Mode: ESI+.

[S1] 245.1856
# intense, > 20 %
41.0379 [C3H5+] / 43.0541 [C3H7+] / 44.0490 [C2H6N+] / 69.0694 [C5H9+] / 86.0968 [C5H12N+]
# moderate, 5–20 %
57.0556 / 70.0661 / 78.0409
# faint, ≤ 5 %
104.0566
-> C12H25N2O3+; most likely C12H24N2O3 as [M+H]+. No structure assigned. Likely class: Carboxylic acids and derivatives. Estimated probability 0.98. RT 137 s.

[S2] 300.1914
# intense, > 20 %
116.0710 [C5H10NO2+] / 157.1331 [C8H17N2O+]
# moderate, 5–20 %
185.1281 [C9H17N2O2+] / 300.1915 [precursor]
# faint, ≤ 5 %
86.0965 [C5H12N+] / 169.0977 / 229.1535
-> C14H26N3O4+; most likely C14H25N3O4 as [M+H]+. No structure assigned. Likely class: Carboxylic acids and derivatives. Estimated probability 0.99. RT 127 s.
Chance of each structure for C14H25N3O4 [M+H]+: 11% Ala-Ile-Pro, CCC(C)C(NC(=O)C(C)N)C(=O)N1CCCC1C(=O)O | 9% Ala-Leu-Pro, CC(C)CC(NC(=O)C(C)N)C(=O)N1CCCC1C(=O)O | 80% not listed

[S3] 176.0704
# intense, > 20 %
104.0491 [C7H6N+] / 133.0521 [C8H7NO+•]
# moderate, 5–20 %
77.0386 [C6H5+] / 78.0460 / 105.0335 [C7H5O+] / 105.0566 [C7H7N+•] / 132.0438 [C8H6NO+] / 161.0471
-> C10H10NO2+; most likely C10H9NO2 as [M+H]+. No structure assigned. Estimated probability 0.99. RT 134 s.

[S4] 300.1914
# intense, > 20 %
44.0489 [C2H6N+] / 70.0650 [C4H8N+] / 86.0965 [C5H12N+] / 116.0707 [C5H10NO2+]
# faint, ≤ 5 %
43.0542
-> C14H26N3O4+; most likely C14H25N3O4 as [M+H]+. No structure assigned. Estimated probability 0.99. RT 128 s.
Chance of each structure for C14H25N3O4 [M+H]+: 6% Leu-Ala-Pro, CC(C)CC(N)C(=O)NC(C)C(=O)N1CCCC1C(=O)O | 5% Ala-Leu-Pro, CC(C)CC(NC(=O)C(C)N)C(=O)N1CCCC1C(=O)O | 89% not listed

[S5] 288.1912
# intense, > 20 %
72.0807 [C4H10N+] / 86.0965 [C5H12N+] / 129.1024 [C6H13N2O+]
# moderate, 5–20 %
132.1019 [C6H14NO2+] / 189.1224 [C8H17N2O3+]
# faint, ≤ 5 %
143.1179 [C7H15N2O+] / 157.0974
-> C13H26N3O4+; most likely C13H25N3O4 as [M+H]+. No structure assigned. Likely class: Carboxylic acids and derivatives. Estimated probability 0.98. RT 138 s.
Chance of each structure for C13H25N3O4 [M+H]+: 32% Gly-Val-Leu, CC(C)CC(NC(=O)C(NC(=O)CN)C(C)C)C(=O)O | 7% Gly-Val-Ile, CCC(C)C(NC(=O)C(NC(=O)CN)C(C)C)C(=O)O | 61% not listed

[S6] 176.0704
# intense, > 20 %
104.0491 [C7H6N+] / 133.0526 [C8H7NO+•]
# moderate, 5–20 %
77.0385 [C6H5+] / 78.0464 [C6H6+•] / 105.0335 [C7H5O+] / 105.0574 [C7H7N+•] / 161.0471
# faint, ≤ 5 %
132.0446 [C8H6NO+]
-> C10H10NO2+; most likely C10H9NO2 as [M+H]+. No structure assigned. Estimated probability 0.99. RT 139 s.

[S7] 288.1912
# intense, > 20 %
72.0810 [C4H10N+] / 86.0970 [C5H12N+] / 129.1024 [C6H13N2O+] / 132.1021 [C6H14NO2+] / 157.0972 [C7H13N2O2+]
# moderate, 5–20 %
143.1185 [C7H15N2O+] / 189.1228 [C8H17N2O3+]
# faint, ≤ 5 %
171.1138 / 288.1914 [precursor]
-> C13H26N3O4+; most likely C13H25N3O4 as [M+H]+. No structure assigned. Likely class: Carboxylic acids and derivatives. Estimated probability 0.98. RT 138 s.
Chance of each structure for C13H25N3O4 [M+H]+: 32% Gly-Val-Leu, CC(C)CC(NC(=O)C(NC(=O)CN)C(C)C)C(=O)O | 7% Gly-Val-Ile, CCC(C)C(NC(=O)C(NC(=O)CN)C(C)C)C(=O)O | 61% not listed

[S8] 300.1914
# intense, > 20 %
44.0490 [C2H6N+] / 70.0652 [C4H8N+] / 86.0968 [C5H12N+]
# moderate, 5–20 %
116.0706 [C5H10NO2+]
-> C14H26N3O4+; most likely C14H25N3O4 as [M+H]+. No structure assigned. Estimated probability 0.99. RT 127 s.
Chance of each structure for C14H25N3O4 [M+H]+: 6% Leu-Ala-Pro, CC(C)CC(N)C(=O)NC(C)C(=O)N1CCCC1C(=O)O | 5% Ala-Leu-Pro, CC(C)CC(NC(=O)C(C)N)C(=O)N1CCCC1C(=O)O | 89% not listed

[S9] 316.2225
# intense, > 20 %
72.0806 [C4H10N+] / 86.0966 [C5H12N+]
# moderate, 5–20 %
70.0648 [C4H8N+] / 116.0708 [C5H10NO2+] / 171.1489 [C9H19N2O+] / 199.1793 [C11H23N2O+] / 203.1402
# faint, ≤ 5 %
173.1285
-> C15H30N3O4+; most likely C15H29N3O4 as [M+H]+. No structure assigned. Estimated probability 0.97. RT 127 s.

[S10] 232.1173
# intense, > 20 %
102.0551 [C4H8NO2+] / 113.0599 [C6H9O2+] / 120.0655 [C4H10NO3+]
# moderate, 5–20 %
67.0539 [C5H7+] / 87.0445 [C4H7O2+] / 232.1195 [precursor]
# faint, ≤ 5 %
95.0502
-> C10H18NO5+; most likely C10H17NO5 as [M+H]+. No structure assigned. Estimated probability 0.85. RT 131 s.
Chance of each structure for C10H17NO5 [M+H]+: 18% CC(=CC(=O)N(O)CCCC(=O)O)CCO (in silico) | 82% not listed

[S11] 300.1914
# intense, > 20 %
70.0653 [C4H8N+] / 86.0966 [C5H12N+] / 116.0707 [C5H10NO2+] / 157.1331 [C8H17N2O+]
# moderate, 5–20 %
44.0489 [C2H6N+] / 141.1012 [C7H13N2O+] / 229.1543 [C11H21N2O3+]
-> C14H26N3O4+; most likely C14H25N3O4 as [M+H]+. No structure assigned. Likely class: Carboxylic acids and derivatives. Estimated probability 0.99. RT 126 s.
Chance of each structure for C14H25N3O4 [M+H]+: 11% Ala-Ile-Pro, CCC(C)C(NC(=O)C(C)N)C(=O)N1CCCC1C(=O)O | 9% Ala-Leu-Pro, CC(C)CC(NC(=O)C(C)N)C(=O)N1CCCC1C(=O)O | 80% not listed

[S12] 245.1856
# intense, > 20 %
43.0539 [C3H7+] / 44.0488 [C2H6N+] / 86.0966 [C5H12N+]
# moderate, 5–20 %
41.0377 [C3H5+] / 70.0659
# faint, ≤ 5 %
69.0696 [C5H9+]
-> Putatively Leucylleucine (C12H24N2O3, [M+H]+): CC(C)CC(N)C(O)=NC(CC(C)C)C(=O)O Regioisomers cannot be ruled out by MS2. Class: Organic acids and derivatives / Carboxylic acids and derivatives. RT 135 s.

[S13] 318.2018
# intense, > 20 %
72.0804 [C4H10N+] / 159.1127 [C7H15N2O2+]
# moderate, 5–20 %
60.0439 [C2H6NO+] / 86.0967 [C5H12N+] / 87.0552 [C3H7N2O+] / 114.0914 [C6H12NO+] / 173.1285 [C8H17N2O2+]
# faint, ≤ 5 %
132.1023
-> C14H28N3O5+; most likely C14H27N3O5 as [M+H]+. No structure assigned. Likely class: Carboxylic acids and derivatives. Estimated probability 0.99. RT 136 s.
Chance of each structure for C14H27N3O5 [M+H]+: 15% Ser-Val-Leu, CC(C)CC(NC(=O)C(NC(=O)C(N)CO)C(C)C)C(=O)O | 12% Ser-Val-Ile, CCC(C)C(NC(=O)C(NC(=O)C(N)CO)C(C)C)C(=O)O | 73% not listed

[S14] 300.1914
# intense, > 20 %
44.0491 [C2H6N+] / 70.0652 [C4H8N+] / 86.0967 [C5H12N+]
# moderate, 5–20 %
116.0710 [C5H10NO2+] / 126.0245
# faint, ≤ 5 %
43.0544 [C3H7+] / 99.0147
-> C14H26N3O4+; most likely C14H25N3O4 as [M+H]+. No structure assigned. Estimated probability 0.99. RT 131 s.
Chance of each structure for C14H25N3O4 [M+H]+: 6% Leu-Ala-Pro, CC(C)CC(N)C(=O)NC(C)C(=O)N1CCCC1C(=O)O | 5% Ala-Leu-Pro, CC(C)CC(NC(=O)C(C)N)C(=O)N1CCCC1C(=O)O | 89% not listed

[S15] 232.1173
# intense, > 20 %
43.0177 [C2H3O+] / 67.0540 [C5H7+] / 71.0488 [C4H7O+] / 87.0434 [C4H7O2+] / 95.0486 [C6H7O+] / 102.0555 [C4H8NO2+] / 113.0597 [C6H9O2+]
# moderate, 5–20 %
56.0497 [C3H6N+] / 57.0694 [C4H9+] / 85.0643 [C5H9O+]
-> C10H18NO5+; most likely C10H17NO5 as [M+H]+. No structure assigned. Estimated probability 0.89. RT 130 s.
Chance of each structure for C10H17NO5 [M+H]+: 18% CC(=CC(=O)N(O)CCCC(=O)O)CCO (in silico) | 82% not listed

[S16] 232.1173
# intense, > 20 %
102.0552 [C4H8NO2+] / 113.0601 [C6H9O2+] / 120.0657 [C4H10NO3+]
# moderate, 5–20 %
87.0434 [C4H7O2+] / 95.0498 / 232.1176 [precursor]
# faint, ≤ 5 %
67.0534 / 71.0483 / 84.0439 [C4H6NO+] / 214.0840
-> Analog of Thr-C5:0 (CCCCC(=O)NC(C(=O)O)C(C)O); mass difference +27.9949, +CO. Formula C10H17NO5, [M+H]+. The scaffold is a hypothesis. RT 132 s.

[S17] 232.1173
# intense, > 20 %
41.0379 [C3H5+] / 43.0179 [C2H3O+] / 45.0336 [C2H5O+] / 56.0497 [C3H6N+] / 65.0391 [C5H5+] / 67.0539 [C5H7+] / 71.0495 [C4H7O+]
# moderate, 5–20 %
69.0331 [C4H5O+] / 87.0446 [C4H7O2+] / 95.0475
-> C10H18NO5+; most likely C10H17NO5 as [M+H]+. No structure assigned. Estimated probability 0.96. RT 130 s.
Chance of each structure for C10H17NO5 [M+H]+: 15% CC(=CC(=O)N(O)CCCC(=O)O)CCO (in silico) | 85% not listed

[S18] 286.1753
# intense, > 20 %
70.0643 [C4H8N+] / 127.0864 [C6H11N2O+] / 155.0816 [C7H11N2O2+] / 204.1018 [C12H14NO2+] / 222.1128 [C12H16NO3+] / 229.1537 [C11H21N2O3+] / 240.1220 [C12H18NO4+] / 286.1755 [precursor]
# moderate, 5–20 %
176.1069 [C11H14NO+] / 192.1005
-> C13H24N3O4+; most likely C13H23N3O4 as [M+H]+. No structure assigned. Likely class: Polypeptides. Estimated probability 1.00. RT 125 s.

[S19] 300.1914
# intense, > 20 %
70.0651 [C4H8N+] / 86.0967 [C5H12N+] / 116.0709 [C5H10NO2+] / 157.1330 [C8H17N2O+]
# moderate, 5–20 %
44.0490 [C2H6N+] / 185.0981
# faint, ≤ 5 %
60.0811 / 126.0243
-> C14H26N3O4+; most likely C14H25N3O4 as [M+H]+. No structure assigned. Likely class: Carboxylic acids and derivatives. Estimated probability 0.99. RT 130 s.
Chance of each structure for C14H25N3O4 [M+H]+: 11% Ala-Ile-Pro, CCC(C)C(NC(=O)C(C)N)C(=O)N1CCCC1C(=O)O | 9% Ala-Leu-Pro, CC(C)CC(NC(=O)C(C)N)C(=O)N1CCCC1C(=O)O | 80% not listed

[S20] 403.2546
# intense, > 20 %
86.0965 [C5H12N+] / 173.1272 / 203.1387 [C9H19N2O3+]
# moderate, 5–20 %
72.0800 [C4H10N+] / 128.1045 / 183.1121 [C9H15N2O2+] / 187.1443 [C9H19N2O2+] / 201.1234 [C9H17N2O3+] / 215.1383 [C10H19N2O3+]
# faint, ≤ 5 %
111.0898
-> C18H35N4O6+; most likely C18H34N4O6 as [M+H]+. No structure assigned. Likely class: Polypeptides. Estimated probability 0.96. RT 126 s.

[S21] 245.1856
# intense, > 20 %
41.0376 [C3H5+] / 44.0489 [C2H6N+] / 69.0693 [C5H9+] / 86.0966 [C5H12N+]
# moderate, 5–20 %
58.0646 [C3H8N+] / 120.0819
# faint, ≤ 5 %
43.0532 [C3H7+] / 57.0574 / 91.0533 / 100.0200
-> C12H25N2O3+; most likely C12H24N2O3 as [M+H]+. No structure assigned. Likely class: Carboxylic acids and derivatives. Estimated probability 0.99. RT 129 s.

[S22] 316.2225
# intense, > 20 %
72.0804 [C4H10N+] / 86.0967 [C5H12N+]
# moderate, 5–20 %
44.0489 [C2H6N+] / 60.0443 [C2H6NO+] / 69.0700 [C5H9+] / 70.0651 [C4H8N+]
# faint, ≤ 5 %
55.0544
-> C15H30N3O4+; most likely C15H29N3O4 as [M+H]+. No structure assigned. Estimated probability 0.94. RT 127 s.

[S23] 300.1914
# intense, > 20 %
70.0652 [C4H8N+] / 86.0968 [C5H12N+] / 116.0709 [C5H10NO2+] / 157.1334 [C8H17N2O+]
# moderate, 5–20 %
44.0490 [C2H6N+] / 229.1539 [C11H21N2O3+]
-> C14H26N3O4+; most likely C14H25N3O4 as [M+H]+. No structure assigned. Likely class: Carboxylic acids and derivatives. Estimated probability 0.99. RT 127 s.
Chance of each structure for C14H25N3O4 [M+H]+: 11% Ala-Ile-Pro, CCC(C)C(NC(=O)C(C)N)C(=O)N1CCCC1C(=O)O | 9% Ala-Leu-Pro, CC(C)CC(NC(=O)C(C)N)C(=O)N1CCCC1C(=O)O | 80% not listed

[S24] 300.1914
# intense, > 20 %
70.0650 [C4H8N+] / 86.0965 [C5H12N+] / 116.0708 [C5H10NO2+] / 157.1334 [C8H17N2O+]
# moderate, 5–20 %
44.0488 [C2H6N+]
-> C14H26N3O4+; most likely C14H25N3O4 as [M+H]+. No structure assigned. Likely class: Carboxylic acids and derivatives. Estimated probability 1.00. RT 128 s.
Chance of each structure for C14H25N3O4 [M+H]+: 11% Ala-Ile-Pro, CCC(C)C(NC(=O)C(C)N)C(=O)N1CCCC1C(=O)O | 9% Ala-Leu-Pro, CC(C)CC(NC(=O)C(C)N)C(=O)N1CCCC1C(=O)O | 80% not listed

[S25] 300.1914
# intense, > 20 %
44.0489 [C2H6N+] / 70.0650 [C4H8N+] / 86.0965 [C5H12N+]
# moderate, 5–20 %
116.0708 [C5H10NO2+]
-> C14H26N3O4+; most likely C14H25N3O4 as [M+H]+. No structure assigned. Estimated probability 0.99. RT 126 s.
Chance of each structure for C14H25N3O4 [M+H]+: 6% Leu-Ala-Pro, CC(C)CC(N)C(=O)NC(C)C(=O)N1CCCC1C(=O)O | 5% Ala-Leu-Pro, CC(C)CC(NC(=O)C(C)N)C(=O)N1CCCC1C(=O)O | 89% not listed

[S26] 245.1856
# intense, > 20 %
43.0543 [C3H7+] / 44.0490 [C2H6N+] / 86.0966 [C5H12N+]
# moderate, 5–20 %
41.0380 [C3H5+] / 69.0693 [C5H9+] / 70.0657
# faint, ≤ 5 %
42.0310 / 65.0378 / 71.0108
-> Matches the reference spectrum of Leucylleucine. Formula C12H24N2O3, ion [M+H]+, structure CC(C)CC(N)C(O)=NC(CC(C)C)C(=O)O. Regioisomers cannot be ruled out by MS2. Class: Organic acids and derivatives / Carboxylic acids and derivatives. RT 135 s.

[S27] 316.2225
# intense, > 20 %
86.0967 [C5H12N+] / 116.0707 [C5H10NO2+] / 171.1489 [C9H19N2O+] / 199.1439 [C10H19N2O2+] / 199.1803 [C11H23N2O+] / 227.1749 [C12H23N2O2+]
# moderate, 5–20 %
72.0805 [C4H10N+] / 201.1229 [C9H17N2O3+] / 203.1380 [C9H19N2O3+] / 316.2232 [precursor]
-> C15H30N3O4+; most likely C15H29N3O4 as [M+H]+. No structure assigned. Estimated probability 1.00. RT 127 s.

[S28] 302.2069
# intense, > 20 %
44.0491 [C2H6N+] / 72.0804 [C4H10N+] / 86.0967 [C5H12N+] / 143.1176 [C7H15N2O+]
# moderate, 5–20 %
132.1024 [C6H14NO2+] / 157.1330 [C8H17N2O+] / 171.1124 [C8H15N2O2+]
# faint, ≤ 5 %
231.1712
-> C14H28N3O4+; most likely C14H27N3O4 as [M+H]+. No structure assigned. Estimated probability 0.98. RT 137 s.
Chance of each structure for C14H27N3O4 [M+H]+: 17% Ala-Val-Ile, CCC(C)C(NC(=O)C(NC(=O)C(C)N)C(C)C)C(=O)O | 12% Ala-Val-Leu, CC(C)CC(NC(=O)C(NC(=O)C(C)N)C(C)C)C(=O)O | 71% not listed

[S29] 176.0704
# intense, > 20 %
104.0494 [C7H6N+] / 133.0525 [C8H7NO+•]
# moderate, 5–20 %
77.0389 [C6H5+] / 78.0463 [C6H6+•] / 105.0337 [C7H5O+] / 105.0571 [C7H7N+•] / 132.0442 [C8H6NO+] / 161.0470
-> C10H10NO2+; most likely C10H9NO2 as [M+H]+. No structure assigned. Estimated probability 0.99. RT 135 s.

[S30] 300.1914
# intense, > 20 %
116.0710 [C5H10NO2+] / 157.1332 [C8H17N2O+]
# moderate, 5–20 %
185.1281 [C9H17N2O2+]
# faint, ≤ 5 %
70.0653 [C4H8N+] / 86.0968 [C5H12N+] / 185.0979 / 300.1917 [precursor]
-> C14H26N3O4+; most likely C14H25N3O4 as [M+H]+. No structure assigned. Likely class: Carboxylic acids and derivatives. Estimated probability 0.99. RT 130 s.
Chance of each structure for C14H25N3O4 [M+H]+: 11% Ala-Ile-Pro, CCC(C)C(NC(=O)C(C)N)C(=O)N1CCCC1C(=O)O | 9% Ala-Leu-Pro, CC(C)CC(NC(=O)C(C)N)C(=O)N1CCCC1C(=O)O | 80% not listed

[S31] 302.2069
# intense, > 20 %
143.1179 [C7H15N2O+] / 157.1334 [C8H17N2O+] / 171.1126 [C8H15N2O2+] / 185.1280 [C9H17N2O2+]
# moderate, 5–20 %
72.0806 [C4H10N+] / 86.0966 [C5H12N+] / 132.1018 [C6H14NO2+] / 231.1702 [C11H23N2O3+]
# faint, ≤ 5 %
199.1817 / 302.2070 [precursor]
-> C14H28N3O4+; most likely C14H27N3O4 as [M+H]+. No structure assigned. Estimated probability 0.98. RT 137 s.
Chance of each structure for C14H27N3O4 [M+H]+: 9% Ala-Val-Leu, CC(C)CC(NC(=O)C(NC(=O)C(C)N)C(C)C)C(=O)O | 6% Ala-Val-Ile, CCC(C)C(NC(=O)C(NC(=O)C(C)N)C(C)C)C(=O)O | 85% not listed

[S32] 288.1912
# intense, > 20 %
72.0804 [C4H10N+]
# moderate, 5–20 %
55.0537 [C4H7+] / 86.0968 [C5H12N+]
-> C13H26N3O4+; most likely C13H25N3O4 as [M+H]+. No structure assigned. Estimated probability 0.90. RT 138 s.
Chance of each structure for C13H25N3O4 [M+H]+: 26% Val-Gly-Ile, CCC(C)C(NC(=O)CNC(=O)C(N)C(C)C)C(=O)O | 8% Val-Ala-Val, CC(NC(=O)C(N)C(C)C)C(=O)NC(C(=O)O)C(C)C | 4% Ile-Val-Gly, CCC(C)C(N)C(=O)NC(C(=O)NCC(=O)O)C(C)C | 4% Val-Ile-Gly, CCC(C)C(NC(=O)C(N)C(C)C)C(=O)NCC(=O)O | 58% not listed

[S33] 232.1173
# intense, > 20 %
41.0382 [C3H5+] / 43.0179 [C2H3O+] / 45.0339 [C2H5O+] / 65.0385 [C5H5+] / 67.0537 [C5H7+] / 71.0483 [C4H7O+]
# moderate, 5–20 %
56.0497 [C3H6N+] / 57.0697 [C4H9+] / 69.0342 [C4H5O+] / 87.0439 [C4H7O2+]
-> C10H18NO5+; most likely C10H17NO5 as [M+H]+. No structure assigned. Estimated probability 0.95. RT 131 s.
Chance of each structure for C10H17NO5 [M+H]+: 15% CC(=CC(=O)N(O)CCCC(=O)O)CCO (in silico) | 85% not listed

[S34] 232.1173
# intense, > 20 %
41.0379 [C3H5+] / 43.0179 [C2H3O+] / 45.0330 [C2H5O+] / 56.0496 [C3H6N+] / 57.0694 [C4H9+] / 65.0392 [C5H5+] / 67.0535 [C5H7+] / 71.0502
# moderate, 5–20 %
69.0321 / 95.0475
-> C10H18NO5+; most likely C10H17NO5 as [M+H]+. No structure assigned. Estimated probability 0.94. RT 132 s.
Chance of each structure for C10H17NO5 [M+H]+: 15% CC(=CC(=O)N(O)CCCC(=O)O)CCO (in silico) | 85% not listed

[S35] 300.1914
# intense, > 20 %
70.0653 [C4H8N+] / 86.0967 [C5H12N+] / 116.0710 [C5H10NO2+] / 157.1334 [C8H17N2O+]
# moderate, 5–20 %
126.0244 / 185.0989
# faint, ≤ 5 %
44.0494 [C2H6N+]
-> C14H26N3O4+; most likely C14H25N3O4 as [M+H]+. No structure assigned. Likely class: Carboxylic acids and derivatives. Estimated probability 0.99. RT 132 s.
Chance of each structure for C14H25N3O4 [M+H]+: 11% Ala-Ile-Pro, CCC(C)C(NC(=O)C(C)N)C(=O)N1CCCC1C(=O)O | 9% Ala-Leu-Pro, CC(C)CC(NC(=O)C(C)N)C(=O)N1CCCC1C(=O)O | 80% not listed

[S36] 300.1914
# intense, > 20 %
116.0708 [C5H10NO2+] / 157.1330 [C8H17N2O+]
# moderate, 5–20 %
185.1284 [C9H17N2O2+]
# faint, ≤ 5 %
70.0652 / 86.0965 [C5H12N+] / 300.1923 [precursor]
-> C14H26N3O4+; most likely C14H25N3O4 as [M+H]+. No structure assigned. Likely class: Carboxylic acids and derivatives. Estimated probability 0.99. RT 128 s.
Chance of each structure for C14H25N3O4 [M+H]+: 11% Ala-Ile-Pro, CCC(C)C(NC(=O)C(C)N)C(=O)N1CCCC1C(=O)O | 9% Ala-Leu-Pro, CC(C)CC(NC(=O)C(C)N)C(=O)N1CCCC1C(=O)O | 80% not listed

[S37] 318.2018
# intense, > 20 %
60.0439 [C2H6NO+] / 72.0806 [C4H10N+] / 86.0968 [C5H12N+]
# moderate, 5–20 %
55.0536 [C4H7+] / 87.0553 [C3H7N2O+] / 114.0915 [C6H12NO+]
# faint, ≤ 5 %
44.0489 [C2H6N+] / 96.0810
-> C14H28N3O5+; most likely C14H27N3O5 as [M+H]+. No structure assigned. Likely class: Carboxylic acids and derivatives. Estimated probability 0.95. RT 136 s.
Chance of each structure for C14H27N3O5 [M+H]+: 12% Ser-Val-Leu, CC(C)CC(NC(=O)C(NC(=O)C(N)CO)C(C)C)C(=O)O | 6% Ser-Leu-Val, CC(C)CC(NC(=O)C(N)CO)C(=O)NC(C(=O)O)C(C)C | 4% Ser-Val-Ile, CCC(C)C(NC(=O)C(NC(=O)C(N)CO)C(C)C)C(=O)O | 78% not listed

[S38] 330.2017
# intense, > 20 %
70.0648 [C4H8N+] / 171.1128 [C8H15N2O2+] / 229.1546 [C11H21N2O3+]
# moderate, 5–20 %
74.0598 [C3H8NO+] / 86.0963 [C5H12N+] / 127.0860 [C6H11N2O+] / 187.1446 [C9H19N2O2+] / 199.1075 [C9H15N2O3+]
# faint, ≤ 5 %
84.0441 [C4H6NO+] / 330.2012 [precursor]
-> C15H28N3O5+; most likely C15H27N3O5 as [M+H]+. No structure assigned. Estimated probability 0.97. RT 125 s.
Chance of each structure for C15H27N3O5 [M+H]+: 50% Thr-Pro-Ile, CCC(C)C(NC(=O)C1CCCN1C(=O)C(N)C(C)O)C(=O)O | 9% Thr-Pro-Leu, CC(C)CC(NC(=O)C1CCCN1C(=O)C(N)C(C)O)C(=O)O | 41% not listed

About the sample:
Organism or sample type: Penicillium atrosanguineum
Acquired on: 6545 Q-TOF LC/MS
Preparation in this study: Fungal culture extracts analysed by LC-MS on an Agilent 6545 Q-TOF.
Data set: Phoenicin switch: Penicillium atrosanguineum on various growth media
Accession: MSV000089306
